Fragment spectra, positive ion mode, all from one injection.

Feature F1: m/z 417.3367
[81.0700 : 311 "C6H9+", 85.0287 : 431 "C4H5O2+", 95.0858 : 121 "C7H11+", 97.1012 : 375 "C7H13+", 107.0858 : 124 "C8H11+", 109.1012 : 286 "C8H13+", 119.0858 : 387 "C9H11+", 120.0891 : 125, 121.1014 : 121 "C9H13+", 135.1167 : 127 "C10H15+", 161.1328 : 275 "C12H17+", 179.1433 : 310 "C12H19O+", 189.1652 : 111, 201.1641 : 110 "C15H21+", 215.1800 : 141 "C16H23+", 255.2106 : 1000 "C19H27+", 256.2172 : 134, 257.2256 : 135 "C19H29+", 273.2204 : 412 "C19H29O+", 353.3209 : 819 "C26H41+ (loss of CH2O2 + H2O)", 399.3264 : 454 "C27H43O2+ (loss of H2O)", 417.3386 : 575 "precursor"]
Annotation: Best ion formula, uncertain: C27H45O3+. Confidence 0.70. RT = 354 s

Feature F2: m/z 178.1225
[50.0614 : 17, 58.0656 : 202 "C3H8N+", 59.0138 : 15, 59.0734 : 19, 71.0741 : 16, 77.0669 : 20, 88.0214 : 108, 91.0541 : 165 "C7H7+ (loss of C4H9NO)", 97.0804 : 22, 105.0227 : 19, 119.0492 : 498 "C8H7O+ (loss of C3H9N)", 132.0809 : 161 "C9H10N+ (loss of C2H6O)", 136.0864 : 27, 146.9612 : 47, 155.9743 : 114, 178.1224 : 1000 "precursor"]
Annotation: The ion is C11H16NO+. Confidence 1.00. RT = 422 s.
Possible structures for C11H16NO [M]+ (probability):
- trimethyl(phenacyl)azanium, C[N+](C)(C)CC(=O)c1ccccc1: 29%
- (2-formylphenyl)methyl-trimethylazanium, C[N+](C)(C)Cc1ccccc1C=O: 27%
- not listed: 44%

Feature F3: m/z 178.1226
[56.9876 : 15, 58.0656 : 131 "C3H8N+", 88.0216 : 79, 91.0543 : 147 "C7H7+ (loss of C4H9NO)", 119.0493 : 447 "C8H7O+ (loss of C3H9N)", 132.0807 : 76 "C9H10N+ (loss of C2H6O)", 137.0937 : 17, 146.9610 : 33, 155.9742 : 42, 178.1226 : 1000 "precursor"]
Annotation: The ion is C11H16NO+. Confidence 1.00. RT = 452 s.
Possible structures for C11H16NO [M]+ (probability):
- (3-formylphenyl)methyl-trimethylazanium, C[N+](C)(C)Cc1cccc(C=O)c1: 34%
- (2-formylphenyl)methyl-trimethylazanium, C[N+](C)(C)Cc1ccccc1C=O: 27%
- trimethyl(phenacyl)azanium, C[N+](C)(C)CC(=O)c1ccccc1: 16%
- (4-formylphenyl)methyl-trimethylazanium, C[N+](C)(C)Cc1ccc(C=O)cc1: 4%
- not listed: 19%

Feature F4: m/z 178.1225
[58.0655 : 204 "C3H8N+", 88.0216 : 94, 91.0542 : 136 "C7H7+ (loss of C4H9NO)", 119.0493 : 433 "C8H7O+ (loss of C3H9N)", 120.0529 : 25, 132.0808 : 21 "C9H10N+ (loss of C2H6O)", 165.9515 : 23, 178.1226 : 1000 "precursor"]
Annotation: The ion is C11H16NO+. Likely class: Benzene and substituted derivatives. Confidence 1.00. RT = 482 s.
Possible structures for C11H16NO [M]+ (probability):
- (3-formylphenyl)methyl-trimethylazanium, C[N+](C)(C)Cc1cccc(C=O)c1: 34%
- (2-formylphenyl)methyl-trimethylazanium, C[N+](C)(C)Cc1ccccc1C=O: 27%
- trimethyl(phenacyl)azanium, C[N+](C)(C)CC(=O)c1ccccc1: 16%
- (4-formylphenyl)methyl-trimethylazanium, C[N+](C)(C)Cc1ccc(C=O)cc1: 4%
- not listed: 19%

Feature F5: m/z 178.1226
[58.0657 : 212 "C3H8N+", 88.0218 : 132, 91.0544 : 162 "C7H7+ (loss of C4H9NO)", 119.0493 : 576 "C8H7O+ (loss of C3H9N)", 132.0813 : 28 "C9H10N+ (loss of C2H6O)", 178.1228 : 1000 "precursor"]
Annotation: The ion is C11H16NO+. Likely class: Benzene and substituted derivatives. Confidence 1.00. RT = 513 s.
Possible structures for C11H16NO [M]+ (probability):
- (3-formylphenyl)methyl-trimethylazanium, C[N+](C)(C)Cc1cccc(C=O)c1: 34%
- (2-formylphenyl)methyl-trimethylazanium, C[N+](C)(C)Cc1ccccc1C=O: 27%
- trimethyl(phenacyl)azanium, C[N+](C)(C)CC(=O)c1ccccc1: 16%
- (4-formylphenyl)methyl-trimethylazanium, C[N+](C)(C)Cc1ccc(C=O)cc1: 4%
- not listed: 19%

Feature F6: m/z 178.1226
[58.0656 : 110 "C3H8N+", 64.9329 : 38, 88.0219 : 75, 91.0543 : 82 "C7H7+ (loss of C4H9NO)", 119.0494 : 528 "C8H7O+ (loss of C3H9N)", 178.1226 : 1000 "precursor"]
Annotation: The ion is C11H16NO+. Likely class: Benzene and substituted derivatives. Confidence 1.00. RT = 543 s.
Possible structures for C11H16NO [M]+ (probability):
- (3-formylphenyl)methyl-trimethylazanium, C[N+](C)(C)Cc1cccc(C=O)c1: 34%
- (2-formylphenyl)methyl-trimethylazanium, C[N+](C)(C)Cc1ccccc1C=O: 27%
- trimethyl(phenacyl)azanium, C[N+](C)(C)CC(=O)c1ccccc1: 16%
- (4-formylphenyl)methyl-trimethylazanium, C[N+](C)(C)Cc1ccc(C=O)cc1: 4%
- not listed: 19%

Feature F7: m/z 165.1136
[60.9050 : 33, 83.0606 : 318 "C4H7N2+ (loss of C4H6N2)", 107.0605 : 440 "C6H7N2+ (loss of C2H6N2)", 120.0810 : 204, 124.0871 : 1000 "C6H10N3+ (loss of C2H3N)", 125.0710 : 75, 139.1396 : 39, 148.0871 : 702 "C8H10N3+ (loss of NH3)", 165.1135 : 432 "precursor"]
Annotation: The ion is C8H13N4+. Confidence 1.00. RT = 562 s
